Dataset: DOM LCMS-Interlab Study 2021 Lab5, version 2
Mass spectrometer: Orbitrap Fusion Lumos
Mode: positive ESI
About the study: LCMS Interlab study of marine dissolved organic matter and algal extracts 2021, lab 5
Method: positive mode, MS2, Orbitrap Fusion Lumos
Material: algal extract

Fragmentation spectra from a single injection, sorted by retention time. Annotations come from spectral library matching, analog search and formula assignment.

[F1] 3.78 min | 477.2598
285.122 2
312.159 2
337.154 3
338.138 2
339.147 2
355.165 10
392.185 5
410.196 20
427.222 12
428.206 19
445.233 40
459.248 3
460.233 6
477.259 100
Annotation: Ion formula probably C25H37N2O7+. Estimated probability 0.81.

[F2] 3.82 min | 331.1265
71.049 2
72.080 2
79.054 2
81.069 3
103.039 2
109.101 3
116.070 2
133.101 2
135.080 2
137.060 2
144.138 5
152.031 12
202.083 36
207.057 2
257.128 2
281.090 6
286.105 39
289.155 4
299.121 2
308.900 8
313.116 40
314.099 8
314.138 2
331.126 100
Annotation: C15H20N2NaO5+; most likely C15H20N2O5 as [M+Na]+. No structure assigned. Likely class: Carboxylic acids and derivatives. Estimated probability 0.95.
Candidates for C15H20N2O5 [M+Na]+, with the chance of each: COC(=O)C(Cc1ccccc1)NC(=O)CCC(N)C(=O)O (in silico) (10%); NC(CCC(=O)NC(CCc1ccccc1)C(=O)O)C(=O)O (8%); something else (82%)

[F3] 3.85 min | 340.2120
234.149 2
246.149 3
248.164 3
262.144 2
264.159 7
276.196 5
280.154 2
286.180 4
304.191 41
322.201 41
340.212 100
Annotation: C18H30NO5+; most likely C18H29NO5 as [M+H]+. No structure assigned. Estimated probability 0.97.

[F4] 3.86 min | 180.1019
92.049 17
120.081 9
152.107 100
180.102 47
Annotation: [M+H]+ of fusaric acid (C10H13NO2); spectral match. CCCCc1ccc(C(=O)O)nc1. Belongs to Pyridines and derivatives.

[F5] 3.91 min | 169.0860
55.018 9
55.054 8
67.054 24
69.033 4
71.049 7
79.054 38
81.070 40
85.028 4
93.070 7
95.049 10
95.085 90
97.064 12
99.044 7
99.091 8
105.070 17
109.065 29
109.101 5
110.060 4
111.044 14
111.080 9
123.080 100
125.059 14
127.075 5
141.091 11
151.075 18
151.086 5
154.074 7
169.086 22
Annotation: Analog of Terrein (CCCC1CC(=O)C(=O)C1=O); mass difference +14.0157, +CH2. 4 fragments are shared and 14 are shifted. That gives C9H12O3 ([M+H]+). Reads as one more CH2 (methylated form or homolog). The link is tentative.

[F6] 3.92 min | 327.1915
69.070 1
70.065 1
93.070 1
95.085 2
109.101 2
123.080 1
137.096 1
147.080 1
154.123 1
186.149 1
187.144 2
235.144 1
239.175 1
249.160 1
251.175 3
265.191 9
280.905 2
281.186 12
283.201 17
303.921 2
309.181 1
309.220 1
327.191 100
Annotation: The ion is C16H27N2O5+. Estimated probability 0.98.

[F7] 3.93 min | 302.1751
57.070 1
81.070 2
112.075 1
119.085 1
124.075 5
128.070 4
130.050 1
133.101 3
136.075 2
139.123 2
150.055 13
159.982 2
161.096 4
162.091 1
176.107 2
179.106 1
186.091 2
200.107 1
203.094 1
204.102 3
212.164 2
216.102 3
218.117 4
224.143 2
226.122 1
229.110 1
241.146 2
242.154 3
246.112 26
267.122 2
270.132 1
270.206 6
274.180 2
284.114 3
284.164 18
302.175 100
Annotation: The ion is C18H24NO3+. Estimated probability 1.00.

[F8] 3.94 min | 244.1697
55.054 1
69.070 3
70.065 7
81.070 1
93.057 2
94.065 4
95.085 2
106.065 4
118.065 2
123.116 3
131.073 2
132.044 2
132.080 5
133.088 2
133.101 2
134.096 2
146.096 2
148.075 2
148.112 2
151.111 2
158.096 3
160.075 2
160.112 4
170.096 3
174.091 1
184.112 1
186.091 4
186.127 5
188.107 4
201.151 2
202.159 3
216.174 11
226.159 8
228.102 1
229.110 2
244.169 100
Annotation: The ion is C16H22NO+. Estimated probability 0.96.

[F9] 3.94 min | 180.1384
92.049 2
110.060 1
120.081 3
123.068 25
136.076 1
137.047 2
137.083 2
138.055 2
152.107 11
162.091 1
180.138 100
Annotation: The ion is C11H18NO+. Likely class: Pyridines and derivatives. Estimated probability 1.00.

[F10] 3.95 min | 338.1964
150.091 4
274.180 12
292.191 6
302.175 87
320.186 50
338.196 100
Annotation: C18H28NO5+; most likely C18H27NO5 as [M+H]+. No structure assigned. Estimated probability 0.73.

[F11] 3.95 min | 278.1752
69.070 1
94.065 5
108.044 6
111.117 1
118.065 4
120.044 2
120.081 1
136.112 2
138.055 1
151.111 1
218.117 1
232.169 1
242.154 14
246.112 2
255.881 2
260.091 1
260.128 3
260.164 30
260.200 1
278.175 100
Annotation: The ion is C16H24NO3+. Estimated probability 0.99.

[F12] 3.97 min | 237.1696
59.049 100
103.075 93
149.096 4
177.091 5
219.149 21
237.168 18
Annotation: C11H25O5+; most likely C11H24O5 as [M+H]+. No structure assigned. Likely class: Organooxygen compounds. Estimated probability 0.92.

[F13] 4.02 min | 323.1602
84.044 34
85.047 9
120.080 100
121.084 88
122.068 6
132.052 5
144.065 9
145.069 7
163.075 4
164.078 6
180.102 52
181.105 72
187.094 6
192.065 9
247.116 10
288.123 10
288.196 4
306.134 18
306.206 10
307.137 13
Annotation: C16H23N2O5+; most likely C16H22N2O5 as [M+H]+. No structure assigned. Likely class: Carboxylic acids and derivatives. Estimated probability 0.98.

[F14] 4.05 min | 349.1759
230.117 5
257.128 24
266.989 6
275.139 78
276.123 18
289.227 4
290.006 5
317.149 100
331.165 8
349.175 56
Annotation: The ion is C18H25N2O5+. Estimated probability 0.99.

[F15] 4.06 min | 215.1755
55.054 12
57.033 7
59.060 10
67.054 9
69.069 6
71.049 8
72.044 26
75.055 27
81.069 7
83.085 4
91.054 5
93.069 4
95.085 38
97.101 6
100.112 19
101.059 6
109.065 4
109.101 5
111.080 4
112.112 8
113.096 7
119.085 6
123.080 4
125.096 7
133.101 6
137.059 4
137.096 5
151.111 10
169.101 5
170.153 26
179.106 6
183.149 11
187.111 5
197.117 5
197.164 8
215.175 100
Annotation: Ion formula probably C11H23N2O2+. Estimated probability 0.65.

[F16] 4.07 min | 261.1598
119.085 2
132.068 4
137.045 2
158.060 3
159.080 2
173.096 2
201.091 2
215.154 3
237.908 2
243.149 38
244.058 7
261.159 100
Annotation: C15H21N2O2+; most likely C15H20N2O2 as [M+H]+. No structure assigned. Estimated probability 0.84.
Candidates for C15H20N2O2 [M+H]+, with the chance of each: 8-imidazo[1,5-a]pyridin-5-yloctanoic acid, O=C(O)CCCCCCCc1cccc2cncn12 (30%); something else (70%)

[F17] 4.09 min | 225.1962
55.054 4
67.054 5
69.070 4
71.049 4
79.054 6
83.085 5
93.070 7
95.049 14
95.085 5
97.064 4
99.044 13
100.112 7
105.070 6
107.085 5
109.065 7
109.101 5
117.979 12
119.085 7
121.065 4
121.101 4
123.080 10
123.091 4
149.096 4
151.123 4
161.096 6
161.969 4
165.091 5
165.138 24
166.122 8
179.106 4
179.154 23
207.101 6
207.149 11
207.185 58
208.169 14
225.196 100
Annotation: C13H25N2O+; most likely C13H24N2O as [M+H]+. No structure assigned. Estimated probability 0.82.

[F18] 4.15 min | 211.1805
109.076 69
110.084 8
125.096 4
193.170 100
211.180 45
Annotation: C12H23N2O+; most likely C12H22N2O as [M+H]+. No structure assigned. Estimated probability 0.82.
